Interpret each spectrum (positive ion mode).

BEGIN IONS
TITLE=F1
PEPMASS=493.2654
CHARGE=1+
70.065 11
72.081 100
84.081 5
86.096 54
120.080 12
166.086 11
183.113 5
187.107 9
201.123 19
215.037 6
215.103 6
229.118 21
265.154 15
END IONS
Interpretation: The ion is C24H37N4O7+. It comes off at 2.7 min.
Assigned peaks: 265.154: C14H21N2O3+ | 229.118: C10H17N2O4+ | 215.103: C9H15N2O4+ | 201.123: C9H17N2O3+ | 187.107: C8H15N2O3+ | 183.113: C9H15N2O2+ | 166.086: C9H12NO2+ | 120.080: C8H10N+ | 86.096: C5H12N+ | 84.081: C5H10N+ | 72.081: C4H10N+ | 70.065: C4H8N+

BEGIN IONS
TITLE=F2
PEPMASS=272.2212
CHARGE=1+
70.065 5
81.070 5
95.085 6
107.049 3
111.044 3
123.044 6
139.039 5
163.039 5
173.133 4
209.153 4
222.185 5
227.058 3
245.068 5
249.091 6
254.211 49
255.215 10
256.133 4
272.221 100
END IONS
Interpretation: C15H30NO3+; most likely C15H29NO3 as [M+H]+. No structure assigned. It comes off at 2.7 min.
Assigned peaks: 272.221: C15H30NO3+ (precursor) | 254.211: C15H28NO2+ (loss of H2O) | 222.185: C14H24NO+ (loss of CH6O2) | 209.153: C13H21O2+ (loss of C2H9NO) | 173.133: C13H17+ (loss of C2H13NO3) | 123.044: C7H7O2+ | 111.044: C6H7O2+ | 107.049: C7H7O+ | 95.085: C7H11+ | 81.070: C6H9+ | 70.065: C4H8N+

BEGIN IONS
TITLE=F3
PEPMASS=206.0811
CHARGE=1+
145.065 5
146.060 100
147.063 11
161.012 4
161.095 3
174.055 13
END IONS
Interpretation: C11H12NO3+; most likely C11H11NO3 as [M+H]+. No structure assigned. It comes off at 2.7 min.
Assigned peaks: 174.055: C10H8NO2+ (loss of CH4O) | 146.060: C9H8NO+ (loss of C2H4O2) | 145.065: C10H9O+ (loss of CH3NO2)
Ranked candidates for C11H11NO3 [M+H]+: Methyl oxindole-3-acetate, COC(=O)CC1C(=O)Nc2ccccc21: 0.40 | something else: 0.60

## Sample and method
Source: Mus musculus
Instrument: Q Exactive
Material: feces
Method: C18 UHPLC, Q Exactive, positive mode
Strain: C57BL/6N
Data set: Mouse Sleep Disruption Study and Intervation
